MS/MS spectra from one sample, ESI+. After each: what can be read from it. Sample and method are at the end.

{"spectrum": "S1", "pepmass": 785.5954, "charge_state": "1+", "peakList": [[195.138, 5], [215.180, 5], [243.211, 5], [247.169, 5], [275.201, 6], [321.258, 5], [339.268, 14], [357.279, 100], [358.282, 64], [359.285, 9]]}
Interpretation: The ion is C48H81O8+. Likely class: Steroids and steroid derivatives. RT 20.8 min.
Assigned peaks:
195.138: C12H19O2+
215.180: C16H23+
243.211: C18H27+
247.169: C16H23O2+
275.201: C18H27O2+
321.258: C24H33+
339.268: C24H35O+
357.279: C24H37O2+
Possible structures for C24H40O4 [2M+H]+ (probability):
30% Deoxycholic acid, CC(CCC(=O)O)C1CCC2C3CCC4CC(O)CCC4(C)C3CC(O)C12C
13% ChenoDeoxyCholic acid, CC(CCC(=O)O)C1CCC2C3C(O)CC4CC(O)CCC4(C)C3CCC12C
5% Hyodeoxycholic acid, CC(CCC(=O)O)C1CCC2C3CC(O)C4CC(O)CCC4(C)C3CCC12C
4% CC(CCC(=O)O)C1CCC2C3CCC4CC(O)CCC4(C)C3C(O)CC12C
3% 1beta,3alpha-Dihydroxy-5beta-cholan-24-oic Acid, CC(CCC(=O)O)C1CCC2C3CCC4CC(O)CC(O)C4(C)C3CCC12C
45% other

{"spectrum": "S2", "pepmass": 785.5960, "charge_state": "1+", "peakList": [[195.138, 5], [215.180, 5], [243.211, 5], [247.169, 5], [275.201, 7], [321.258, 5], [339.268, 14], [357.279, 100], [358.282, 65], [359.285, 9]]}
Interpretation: The ion is C48H81O8+. Likely class: Steroids and steroid derivatives. RT 20.8 min.
Assigned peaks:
195.138: C12H19O2+
215.180: C16H23+
243.211: C18H27+
247.169: C16H23O2+
275.201: C18H27O2+
321.258: C24H33+
339.268: C24H35O+
357.279: C24H37O2+
Possible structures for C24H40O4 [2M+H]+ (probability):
30% Deoxycholic acid, CC(CCC(=O)O)C1CCC2C3CCC4CC(O)CCC4(C)C3CC(O)C12C
13% ChenoDeoxyCholic acid, CC(CCC(=O)O)C1CCC2C3C(O)CC4CC(O)CCC4(C)C3CCC12C
5% Hyodeoxycholic acid, CC(CCC(=O)O)C1CCC2C3CC(O)C4CC(O)CCC4(C)C3CCC12C
4% CC(CCC(=O)O)C1CCC2C3CCC4CC(O)CCC4(C)C3C(O)CC12C
3% 1beta,3alpha-Dihydroxy-5beta-cholan-24-oic Acid, CC(CCC(=O)O)C1CCC2C3CCC4CC(O)CC(O)C4(C)C3CCC12C
45% other

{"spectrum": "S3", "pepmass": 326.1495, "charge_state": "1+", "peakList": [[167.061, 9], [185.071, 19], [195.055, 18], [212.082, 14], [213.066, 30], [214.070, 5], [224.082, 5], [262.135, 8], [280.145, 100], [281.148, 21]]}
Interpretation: Ion C18H20N3O3+, likely [M+H]+ of C18H19N3O3; structure open. Likely class: Carboxylic acids and derivatives. RT 20.9 min.
Assigned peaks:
167.061: C11H7N2+
185.071: C11H9N2O+
195.055: C12H7N2O+
212.082: C12H10N3O+
213.066: C12H9N2O2+
224.082: C13H10N3O+
262.135: C17H16N3+
280.145: C17H18N3O+
Possible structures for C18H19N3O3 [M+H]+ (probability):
51% CC(C)CC(NC(=O)c1cc2c(cn1)[nH]c1ccccc12)C(=O)O
7% CCC(C)C(NC(=O)c1cc2c(cn1)[nH]c1ccccc12)C(=O)O
42% other

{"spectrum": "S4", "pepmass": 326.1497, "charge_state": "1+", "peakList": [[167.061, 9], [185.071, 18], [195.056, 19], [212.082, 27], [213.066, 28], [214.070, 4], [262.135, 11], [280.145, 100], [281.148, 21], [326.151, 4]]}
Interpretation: Ion C18H20N3O3+, likely [M+H]+ of C18H19N3O3; structure open. RT 20.9 min.
Assigned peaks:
167.061: C11H7N2+
185.071: C11H9N2O+
195.056: C12H7N2O+
212.082: C12H10N3O+
213.066: C12H9N2O2+
262.135: C17H16N3+
280.145: C17H18N3O+
326.151: C18H20N3O3+ precursor
Possible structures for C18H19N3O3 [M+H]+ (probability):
51% CC(C)CC(NC(=O)c1cc2c(cn1)[nH]c1ccccc12)C(=O)O
7% CCC(C)C(NC(=O)c1cc2c(cn1)[nH]c1ccccc12)C(=O)O
42% other

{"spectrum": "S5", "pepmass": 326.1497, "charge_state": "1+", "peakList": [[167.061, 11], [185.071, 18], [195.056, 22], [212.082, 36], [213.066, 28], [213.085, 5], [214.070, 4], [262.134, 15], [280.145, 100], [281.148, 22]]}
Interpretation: Ion C18H20N3O3+, likely [M+H]+ of C18H19N3O3; structure open. RT 20.9 min.
Assigned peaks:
167.061: C11H7N2+
185.071: C11H9N2O+
195.056: C12H7N2O+
212.082: C12H10N3O+
213.066: C12H9N2O2+
262.134: C17H16N3+
280.145: C17H18N3O+
Possible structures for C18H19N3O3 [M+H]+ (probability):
51% CC(C)CC(NC(=O)c1cc2c(cn1)[nH]c1ccccc12)C(=O)O
7% CCC(C)C(NC(=O)c1cc2c(cn1)[nH]c1ccccc12)C(=O)O
42% other

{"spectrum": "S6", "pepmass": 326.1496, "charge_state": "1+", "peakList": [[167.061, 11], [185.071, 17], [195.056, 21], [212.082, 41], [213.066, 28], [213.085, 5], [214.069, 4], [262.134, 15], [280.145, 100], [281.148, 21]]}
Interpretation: Ion C18H20N3O3+, likely [M+H]+ of C18H19N3O3; structure open. RT 20.9 min.
Assigned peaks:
167.061: C11H7N2+
185.071: C11H9N2O+
195.056: C12H7N2O+
212.082: C12H10N3O+
213.066: C12H9N2O2+
262.134: C17H16N3+
280.145: C17H18N3O+
Possible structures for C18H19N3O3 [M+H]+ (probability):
51% CC(C)CC(NC(=O)c1cc2c(cn1)[nH]c1ccccc12)C(=O)O
7% CCC(C)C(NC(=O)c1cc2c(cn1)[nH]c1ccccc12)C(=O)O
42% other

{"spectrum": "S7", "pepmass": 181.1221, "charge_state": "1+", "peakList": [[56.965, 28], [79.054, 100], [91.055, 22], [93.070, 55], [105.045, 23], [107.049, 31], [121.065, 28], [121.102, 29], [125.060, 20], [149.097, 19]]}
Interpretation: The ion is C11H17O2+. RT 20.9 min.
Assigned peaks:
79.054: C6H7+
91.055: C7H7+
93.070: C7H9+
107.049: C7H7O+
121.065: C8H9O+
121.102: C9H13+
125.060: C7H9O2+
149.097: C10H13O+

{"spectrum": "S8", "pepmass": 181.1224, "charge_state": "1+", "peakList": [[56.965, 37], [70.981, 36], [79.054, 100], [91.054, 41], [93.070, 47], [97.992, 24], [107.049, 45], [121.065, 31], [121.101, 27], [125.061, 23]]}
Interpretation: The ion is C11H17O2+. RT 21.0 min.
Assigned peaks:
79.054: C6H7+
91.054: C7H7+
93.070: C7H9+
107.049: C7H7O+
121.065: C8H9O+
121.101: C9H13+
125.061: C7H9O2+
Possible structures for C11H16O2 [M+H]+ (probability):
17% Dihydroactinidiolide, CC1(C)CCCC2(C)OC(=O)C=C12
10% C=CCC1=CC(OC)C(C)(O)C=C1
3% methyl (2E)-2-(2-prop-1-en-2-ylcyclopentylidene)acetate, C=C(C)C1CCCC1=CC(=O)OC
70% other

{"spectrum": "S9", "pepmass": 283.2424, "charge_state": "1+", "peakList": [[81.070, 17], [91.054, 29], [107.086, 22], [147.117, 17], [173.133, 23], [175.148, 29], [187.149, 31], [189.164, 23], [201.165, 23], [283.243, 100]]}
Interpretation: The ion is C21H31+. RT 21.1 min.
Assigned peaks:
81.070: C6H9+
91.054: C7H7+
107.086: C8H11+
147.117: C11H15+
173.133: C13H17+
175.148: C13H19+
187.149: C14H19+
189.164: C14H21+
201.165: C15H21+
283.243: C21H31+ precursor
Possible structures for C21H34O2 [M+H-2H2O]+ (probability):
15% C=CC1CCC2C3C(O)CC4CC(O)CCC4(C)C3CCC12C
9% C=CC1CCC2C3CCC4CC(O)CCC4(C)C3CC(O)C12C
76% other

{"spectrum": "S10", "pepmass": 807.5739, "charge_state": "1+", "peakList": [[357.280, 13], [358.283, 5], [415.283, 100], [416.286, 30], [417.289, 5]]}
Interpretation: The ion is C48H80NaO8+. Likely class: Steroids and steroid derivatives. RT 21.1 min.
Assigned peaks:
357.280: C24H37O2+
415.283: C24H40NaO4+

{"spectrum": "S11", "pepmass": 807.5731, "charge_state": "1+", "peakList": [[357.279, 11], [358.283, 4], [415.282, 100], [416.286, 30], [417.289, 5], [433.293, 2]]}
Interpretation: The ion is C48H80NaO8+. RT 21.2 min.
Assigned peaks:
357.279: C24H37O2+
415.282: C24H40NaO4+

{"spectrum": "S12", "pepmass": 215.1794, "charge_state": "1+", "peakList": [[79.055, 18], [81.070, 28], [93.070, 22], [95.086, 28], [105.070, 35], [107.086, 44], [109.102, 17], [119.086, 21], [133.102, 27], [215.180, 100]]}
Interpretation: The ion is C16H23+. RT 21.2 min.
Assigned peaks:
79.055: C6H7+
81.070: C6H9+
93.070: C7H9+
95.086: C7H11+
105.070: C8H9+
107.086: C8H11+
109.102: C8H13+
119.086: C9H11+
133.102: C10H13+
215.180: C16H23+ precursor

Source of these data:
Mass spectrometer: maXis
Preparation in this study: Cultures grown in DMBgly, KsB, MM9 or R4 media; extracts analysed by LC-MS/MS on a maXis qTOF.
This injection: run type: medium control; medium: KsB
Dataset: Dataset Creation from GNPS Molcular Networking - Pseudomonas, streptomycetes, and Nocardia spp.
